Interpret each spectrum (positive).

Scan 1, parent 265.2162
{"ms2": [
  {"productMz": 109.1014, "h": 100, "label": "C8H13+ (C9H16O2 lost)"},
  {"productMz": 95.0856, "h": 83, "label": "C7H11+ (C10H18O2 lost)"},
  {"productMz": 69.0702, "h": 82, "label": "C5H9+ (C12H20O2 lost)"},
  {"productMz": 57.0704, "h": 52, "label": "C4H9+"},
  {"productMz": 81.0701, "h": 47, "label": "C6H9+ (C11H20O2 lost)"},
  {"productMz": 123.0807, "h": 45, "label": "C8H11O+ (C9H18O lost)"},
  {"productMz": 151.1484, "h": 45, "label": "C11H19+ (C6H10O2 lost)"},
  {"productMz": 123.1170, "h": 44, "label": "C9H15+ (C8H14O2 lost)"},
  {"productMz": 121.1015, "h": 44, "label": "C9H13+ (C8H16O2 lost)"},
  {"productMz": 107.0857, "h": 34, "label": "C8H11+ (C9H18O2 lost)"}
]}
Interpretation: Ion formula C17H29O2+; adduct and structure open. Observed at 354 s.

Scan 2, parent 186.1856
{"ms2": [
  {"productMz": 186.1856, "h": 100, "label": "precursor"},
  {"productMz": 116.1072, "h": 68, "label": "C6H14NO+ (C5H10 lost)"},
  {"productMz": 71.0858, "h": 14, "label": "C5H11+ (C6H13NO lost)"},
  {"productMz": 117.1105, "h": 5}
]}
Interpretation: C11H24NO+; most likely C11H23NO as [M+H]+. No structure assigned. Observed at 354 s.
Candidates for C11H23NO [M+H]+, with the chance of each: 4-methyl-N-(2-methylbutyl)pentanamide, CCC(C)CNC(=O)CCC(C)C 0.18; CCC(C)CNC(=O)C(C)C(C)C (in silico) 0.13; N-[(2S)-2-methylbutyl]hexanamide, CCCCCC(=O)NCC(C)CC 0.11; N-pentylhexanamide, CCCCCNC(=O)CCCCC 0.05; 3-methyl-N-(2-methylbutyl)pentanamide, CCC(C)CNC(=O)CC(C)CC 0.03; none of these 0.50

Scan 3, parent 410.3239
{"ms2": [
  {"productMz": 410.3243, "h": 100, "label": "precursor"},
  {"productMz": 85.0649, "h": 12, "label": "C5H9O+"},
  {"productMz": 89.0598, "h": 8},
  {"productMz": 198.1941, "h": 5},
  {"productMz": 197.1907, "h": 4, "label": "C13H25O+"},
  {"productMz": 97.1014, "h": 4, "label": "C7H13+"},
  {"productMz": 69.0702, "h": 4, "label": "C5H9+"},
  {"productMz": 83.0857, "h": 3, "label": "C6H11+"},
  {"productMz": 111.1171, "h": 3, "label": "C8H15+"},
  {"productMz": 133.0863, "h": 3}
]}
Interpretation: Ion formula C22H45NNaO4+; adduct and structure open. This ion alone may not settle the call. Observed at 355 s.

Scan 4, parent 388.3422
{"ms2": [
  {"productMz": 95.0856, "h": 100, "label": "C7H11+"},
  {"productMz": 81.0701, "h": 94, "label": "C6H9+"},
  {"productMz": 335.2946, "h": 81, "label": "C22H39O2+ (2 H2O + NH3 lost)"},
  {"productMz": 109.1014, "h": 52, "label": "C8H13+"},
  {"productMz": 67.0546, "h": 41, "label": "C5H7+"},
  {"productMz": 83.0857, "h": 36, "label": "C6H11+"},
  {"productMz": 123.1171, "h": 33, "label": "C9H15+"},
  {"productMz": 69.0702, "h": 32, "label": "C5H9+"},
  {"productMz": 336.2979, "h": 27},
  {"productMz": 89.0598, "h": 26}
]}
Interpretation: Ion formula C22H46NO4+; adduct and structure open. Likely class: Fatty Acyls. Observed at 355 s.

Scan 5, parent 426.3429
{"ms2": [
  {"productMz": 89.0598, "h": 100, "label": "C4H9O2+"},
  {"productMz": 133.0863, "h": 56, "label": "C6H13O3+"},
  {"productMz": 283.1752, "h": 43, "label": "C12H27O7+ (C9H21N lost)"},
  {"productMz": 177.1124, "h": 13, "label": "C8H17O4+"},
  {"productMz": 195.1233, "h": 11, "label": "C8H19O5+"},
  {"productMz": 284.1788, "h": 7},
  {"productMz": 90.0632, "h": 5},
  {"productMz": 196.1267, "h": 4}
]}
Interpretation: C21H48NO7+; most likely C21H44O7 as [M+NH4]+. No structure assigned. Likely class: Organooxygen compounds. Observed at 355 s.
Candidates for C21H44O7 [M+NH4]+, with the chance of each: CCCCCCC(CC)OCCOCCOCCOCCOCCOCCO 0.07; CCCCCCCC(C)OCCOCCOCCOCCOCCOCCO (in silico) 0.06; CCCCCCCCCOCCOCCOCCOCCOCCOCCO 0.05; CCCCC(CCCC)OCCOCCOCCOCCOCCOCCO (in silico) 0.04; CCCCCC(CCC)OCCOCCOCCOCCOCCOCCO 0.03; none of these 0.75

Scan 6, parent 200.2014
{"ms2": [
  {"productMz": 200.2014, "h": 100, "label": "precursor"},
  {"productMz": 128.1436, "h": 44, "label": "C8H18N+ (C4H8O lost)"},
  {"productMz": 130.1230, "h": 36, "label": "C7H16NO+ (C5H10 lost)"},
  {"productMz": 170.1779, "h": 28},
  {"productMz": 141.1390, "h": 23},
  {"productMz": 60.0449, "h": 9, "label": "C2H6NO+ (C10H20 lost)"},
  {"productMz": 144.1386, "h": 8, "label": "C8H18NO+ (C4H8 lost)"},
  {"productMz": 171.1812, "h": 8},
  {"productMz": 131.9745, "h": 7},
  {"productMz": 71.0858, "h": 6, "label": "C5H11+ (C7H15NO lost)"}
]}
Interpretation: C12H26NO+; most likely C12H25NO as [M+H]+. No structure assigned. Observed at 358 s.

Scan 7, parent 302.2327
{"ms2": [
  {"productMz": 113.0598, "h": 100, "label": "C6H9O2+ (C10H23NO2 lost)"},
  {"productMz": 67.0546, "h": 99, "label": "C5H7+"},
  {"productMz": 85.0649, "h": 53, "label": "C5H9O+"},
  {"productMz": 95.0856, "h": 49, "label": "C7H11+"},
  {"productMz": 131.0706, "h": 44, "label": "C6H11O3+ (C10H21NO lost)"},
  {"productMz": 81.0701, "h": 38, "label": "C6H9+"},
  {"productMz": 95.0492, "h": 26, "label": "C6H7O+"},
  {"productMz": 109.1013, "h": 15, "label": "C8H13+ (C8H19NO4 lost)"},
  {"productMz": 267.1955, "h": 15, "label": "C16H27O3+ (H2O + NH3 lost)"},
  {"productMz": 69.0702, "h": 13, "label": "C5H9+"}
]}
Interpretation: Ion formula C16H32NO4+; adduct and structure open. Observed at 358 s.

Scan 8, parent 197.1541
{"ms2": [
  {"productMz": 141.0914, "h": 100, "label": "C8H13O2+ (C4H8 lost)"},
  {"productMz": 197.1541, "h": 94, "label": "precursor"},
  {"productMz": 57.0704, "h": 71, "label": "C4H9+ (C8H12O2 lost)"},
  {"productMz": 170.1779, "h": 42},
  {"productMz": 141.1390, "h": 25},
  {"productMz": 95.0856, "h": 23, "label": "C7H11+ (C5H10O2 lost)"},
  {"productMz": 109.1013, "h": 16, "label": "C8H13+ (C4H8O2 lost)"},
  {"productMz": 81.0700, "h": 12, "label": "C6H9+ (C6H12O2 lost)"},
  {"productMz": 105.0336, "h": 11},
  {"productMz": 85.0649, "h": 10, "label": "C5H9O+ (C7H12O lost)"}
]}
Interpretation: Ion formula C12H21O2+; adduct and structure open. Observed at 359 s.

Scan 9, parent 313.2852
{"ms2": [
  {"productMz": 95.0855, "h": 100, "label": "C7H11+"},
  {"productMz": 109.1013, "h": 74, "label": "C8H13+"},
  {"productMz": 81.0700, "h": 68, "label": "C6H9+"},
  {"productMz": 268.2272, "h": 66, "label": "C16H30NO2+ (C2H7N lost)"},
  {"productMz": 251.2005, "h": 59},
  {"productMz": 163.1118, "h": 58, "label": "C11H15O+ (C7H22N2O lost)"},
  {"productMz": 123.1170, "h": 48, "label": "C9H15+ (C9H22N2O2 lost)"},
  {"productMz": 95.0492, "h": 45, "label": "C6H7O+"},
  {"productMz": 121.1014, "h": 43, "label": "C9H13+ (C9H24N2O2 lost)"},
  {"productMz": 279.2317, "h": 43}
]}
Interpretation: Ion formula C18H37N2O2+; adduct and structure open. This ion alone may not settle the call. Observed at 359 s.

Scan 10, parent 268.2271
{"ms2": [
  {"productMz": 95.0855, "h": 100, "label": "C7H11+ (C9H19NO2 lost)"},
  {"productMz": 81.0700, "h": 97, "label": "C6H9+ (C10H21NO2 lost)"},
  {"productMz": 109.1013, "h": 79, "label": "C8H13+ (C8H17NO2 lost)"},
  {"productMz": 67.0546, "h": 58, "label": "C5H7+"},
  {"productMz": 123.1170, "h": 40, "label": "C9H15+ (C7H15NO2 lost)"},
  {"productMz": 251.2005, "h": 39, "label": "C16H27O2+ (NH3 lost)"},
  {"productMz": 121.1014, "h": 33, "label": "C9H13+ (C7H17NO2 lost)"},
  {"productMz": 135.1171, "h": 25, "label": "C10H15+ (C6H15NO2 lost)"},
  {"productMz": 83.0856, "h": 24, "label": "C6H11+ (C10H19NO2 lost)"},
  {"productMz": 93.0699, "h": 21, "label": "C7H9+ (C9H21NO2 lost)"}
]}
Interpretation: Ion formula C16H30NO2+; adduct and structure open. Possibly an in-source product of scan 9. Observed at 359 s.

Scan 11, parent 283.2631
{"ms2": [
  {"productMz": 95.0856, "h": 100, "label": "C7H11+ (C11H24O2 lost)"},
  {"productMz": 81.0700, "h": 73, "label": "C6H9+"},
  {"productMz": 67.0546, "h": 70, "label": "C5H7+"},
  {"productMz": 109.1014, "h": 68, "label": "C8H13+ (C10H22O2 lost)"},
  {"productMz": 69.0702, "h": 61, "label": "C5H9+"},
  {"productMz": 83.0857, "h": 48, "label": "C6H11+"},
  {"productMz": 85.0649, "h": 39, "label": "C5H9O+ (C13H26O lost)"},
  {"productMz": 121.1014, "h": 36, "label": "C9H13+ (C9H22O2 lost)"},
  {"productMz": 135.1171, "h": 36, "label": "C10H15+ (C8H20O2 lost)"},
  {"productMz": 97.1013, "h": 35, "label": "C7H13+ (C11H22O2 lost)"}
]}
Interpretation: C18H35O2+; most likely C18H34O2 as [M+H]+. No structure assigned. Observed at 360 s.

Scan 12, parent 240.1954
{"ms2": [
  {"productMz": 123.0806, "h": 100, "label": "C8H11O+ (C6H15NO lost)"},
  {"productMz": 57.0704, "h": 74, "label": "C4H9+ (C10H17NO2 lost)"},
  {"productMz": 85.0649, "h": 59, "label": "C5H9O+ (C9H17NO lost)"},
  {"productMz": 193.1228, "h": 19},
  {"productMz": 95.0855, "h": 17, "label": "C7H11+ (C7H15NO2 lost)"},
  {"productMz": 221.1172, "h": 17},
  {"productMz": 223.1693, "h": 16, "label": "C14H23O2+ (NH3 lost)"},
  {"productMz": 222.1207, "h": 13},
  {"productMz": 93.0699, "h": 12, "label": "C7H9+ (C7H17NO2 lost)"},
  {"productMz": 194.1262, "h": 12}
]}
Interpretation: C14H26NO2+; most likely C14H22O2 as [M+NH4]+. No structure assigned. Observed at 360 s.

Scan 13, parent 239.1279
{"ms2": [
  {"productMz": 123.0806, "h": 100, "label": "C8H11O+ (C5H8O3 lost)"},
  {"productMz": 193.1228, "h": 94, "label": "C12H17O2+ (CH2O2 lost)"},
  {"productMz": 221.1173, "h": 86, "label": "C13H17O3+ (H2O lost)"},
  {"productMz": 57.0704, "h": 73, "label": "C4H9+ (C9H10O4 lost)"},
  {"productMz": 85.0649, "h": 51, "label": "C5H9O+ (C8H10O3 lost)"},
  {"productMz": 137.0601, "h": 23, "label": "C8H9O2+ (C5H10O2 lost)"},
  {"productMz": 95.0855, "h": 18, "label": "C7H11+ (C6H8O4 lost)"},
  {"productMz": 222.1206, "h": 15},
  {"productMz": 165.0547, "h": 15, "label": "C9H9O3+ (C4H10O lost)"},
  {"productMz": 239.1278, "h": 15, "label": "precursor"}
]}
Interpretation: C13H19O4+; most likely C13H18O4 as [M+H]+. No structure assigned. Observed at 360 s.

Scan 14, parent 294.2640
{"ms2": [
  {"productMz": 89.0597, "h": 100},
  {"productMz": 151.0966, "h": 56, "label": "C6H15O4+ (C9H21N lost)"},
  {"productMz": 71.0858, "h": 34, "label": "C5H11+"},
  {"productMz": 133.0862, "h": 25},
  {"productMz": 85.1013, "h": 22, "label": "C6H13+"},
  {"productMz": 57.0703, "h": 18, "label": "C4H9+"},
  {"productMz": 277.2373, "h": 16, "label": "C15H33O4+ (NH3 lost)"},
  {"productMz": 221.1172, "h": 7},
  {"productMz": 193.1228, "h": 5},
  {"productMz": 90.0631, "h": 4}
]}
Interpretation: C15H36NO4+; most likely C15H32O4 as [M+NH4]+. No structure assigned. Likely class: Organooxygen compounds. Observed at 361 s.
Candidates for C15H32O4 [M+NH4]+, with the chance of each: 2-[2-(2-nonoxyethoxy)ethoxy]ethanol, CCCCCCCCCOCCOCCOCCO 0.49; 2-[2-[2-(7-methyloctoxy)ethoxy]ethoxy]ethanol, CC(C)CCCCCCOCCOCCOCCO 0.04; 2-[2-[2-(6-methyloctoxy)ethoxy]ethoxy]ethanol, CCC(C)CCCCCOCCOCCOCCO 0.04; none of these 0.43

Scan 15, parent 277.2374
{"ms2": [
  {"productMz": 89.0597, "h": 100},
  {"productMz": 71.0858, "h": 40, "label": "C5H11+"},
  {"productMz": 57.0704, "h": 25, "label": "C4H9+"},
  {"productMz": 85.1013, "h": 23, "label": "C6H13+ (C9H20O4 lost)"},
  {"productMz": 151.0966, "h": 21, "label": "C6H15O4+ (C9H18 lost)"},
  {"productMz": 133.0862, "h": 16},
  {"productMz": 90.0631, "h": 5}
]}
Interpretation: Ion formula C15H33O4+; adduct and structure open. Possibly an in-source product of scan 14. Observed at 362 s.

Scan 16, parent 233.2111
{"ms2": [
  {"productMz": 89.0597, "h": 100},
  {"productMz": 71.0858, "h": 78, "label": "C5H11+ (C8H18O3 lost)"},
  {"productMz": 57.0704, "h": 51, "label": "C4H9+ (C9H20O3 lost)"},
  {"productMz": 107.0704, "h": 51, "label": "C4H11O3+ (C9H18 lost)"},
  {"productMz": 85.1013, "h": 39, "label": "C6H13+ (C7H16O3 lost)"},
  {"productMz": 90.0631, "h": 5}
]}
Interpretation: Ion formula C13H29O3+; adduct and structure open. Likely class: Organooxygen compounds. Observed at 362 s.

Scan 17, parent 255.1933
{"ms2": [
  {"productMz": 255.1930, "h": 100, "label": "precursor"},
  {"productMz": 95.0856, "h": 11, "label": "C7H11+ (C6H17NaO3 lost)"},
  {"productMz": 197.1541, "h": 9},
  {"productMz": 83.0856, "h": 9, "label": "C6H11+ (C7H17NaO3 lost)"},
  {"productMz": 81.0700, "h": 9, "label": "C6H9+ (C7H19NaO3 lost)"},
  {"productMz": 109.1014, "h": 8, "label": "C8H13+ (C5H15NaO3 lost)"},
  {"productMz": 237.1849, "h": 8},
  {"productMz": 240.0966, "h": 8},
  {"productMz": 121.1014, "h": 7, "label": "C9H13+ (C4H15NaO3 lost)"},
  {"productMz": 69.0702, "h": 6, "label": "C5H9+ (C8H19NaO3 lost)"}
]}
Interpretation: C13H28NaO3+; most likely C13H28O3 as [M+Na]+. No structure assigned. Likely class: Organooxygen compounds. This ion alone may not settle the call. Observed at 362 s.

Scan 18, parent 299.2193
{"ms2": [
  {"productMz": 299.2192, "h": 100, "label": "precursor"},
  {"productMz": 95.0855, "h": 32, "label": "C7H11+"},
  {"productMz": 81.0700, "h": 27, "label": "C6H9+"},
  {"productMz": 109.1013, "h": 25, "label": "C8H13+ (C7H19NaO4 lost)"},
  {"productMz": 83.0856, "h": 23, "label": "C6H11+"},
  {"productMz": 57.0703, "h": 20, "label": "C4H9+"},
  {"productMz": 69.0702, "h": 19, "label": "C5H9+"},
  {"productMz": 71.0858, "h": 19, "label": "C5H11+"},
  {"productMz": 97.1012, "h": 17, "label": "C7H13+"},
  {"productMz": 123.1170, "h": 14, "label": "C9H15+ (C6H17NaO4 lost)"}
]}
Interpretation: C15H32NaO4+; most likely C15H32O4 as [M+Na]+. No structure assigned. Likely class: Organooxygen compounds. This ion alone may not settle the call. Observed at 363 s.

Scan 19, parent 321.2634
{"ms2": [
  {"productMz": 89.0598, "h": 100},
  {"productMz": 71.0858, "h": 34, "label": "C5H11+"},
  {"productMz": 133.0862, "h": 31},
  {"productMz": 57.0704, "h": 20, "label": "C4H9+"},
  {"productMz": 85.1013, "h": 19, "label": "C6H13+"},
  {"productMz": 195.1232, "h": 15, "label": "C8H19O5+ (C9H18 lost)"},
  {"productMz": 107.0704, "h": 6, "label": "C4H11O3+"},
  {"productMz": 69.0702, "h": 5, "label": "C5H9+"},
  {"productMz": 151.0966, "h": 5, "label": "C6H15O4+ (C11H22O lost)"},
  {"productMz": 90.0631, "h": 5}
]}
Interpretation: C17H37O5+; most likely C17H36O5 as [M+H]+. No structure assigned. Likely class: Organooxygen compounds. Observed at 363 s.
Candidates for C17H36O5 [M+H]+, with the chance of each: 2-[2-[2-(2-nonoxyethoxy)ethoxy]ethoxy]ethanol, CCCCCCCCCOCCOCCOCCOCCO 0.30; 2-[2-[2-[2-(7-methyloctoxy)ethoxy]ethoxy]ethoxy]ethanol, CC(C)CCCCCCOCCOCCOCCOCCO 0.04; none of these 0.66

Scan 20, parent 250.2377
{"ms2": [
  {"productMz": 107.0704, "h": 100, "label": "C4H11O3+ (C9H21N lost)"},
  {"productMz": 89.0597, "h": 93},
  {"productMz": 71.0858, "h": 48, "label": "C5H11+ (C8H21NO3 lost)"},
  {"productMz": 85.1012, "h": 30, "label": "C6H13+ (C7H19NO3 lost)"},
  {"productMz": 57.0703, "h": 29, "label": "C4H9+ (C9H23NO3 lost)"},
  {"productMz": 233.2111, "h": 23, "label": "C13H29O3+ (NH3 lost)"},
  {"productMz": 108.0737, "h": 6},
  {"productMz": 109.1013, "h": 5, "label": "C8H13+ (C5H19NO3 lost)"},
  {"productMz": 81.0701, "h": 5, "label": "C6H9+ (C7H23NO3 lost)"},
  {"productMz": 121.1012, "h": 5, "label": "C9H13+ (C4H19NO3 lost)"}
]}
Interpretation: C13H32NO3+; most likely C13H28O3 as [M+NH4]+. No structure assigned. Observed at 364 s.
Candidates for C13H28O3 [M+NH4]+, with the chance of each: 2-(2-nonoxyethoxy)ethanol, CCCCCCCCCOCCOCCO 0.41; 2-[2-(7-methyloctoxy)ethoxy]ethanol, CC(C)CCCCCCOCCOCCO 0.09; 2-[2-(6-methyloctoxy)ethoxy]ethanol, CCC(C)CCCCCOCCOCCO 0.04; none of these 0.46

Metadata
Mass spectrometer: Q Exactive
Study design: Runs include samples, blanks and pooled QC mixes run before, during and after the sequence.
Run type: blank
Data set: Laboratory UC Berkeley Metabolomics
Keywords: metabolomics, LC/MS
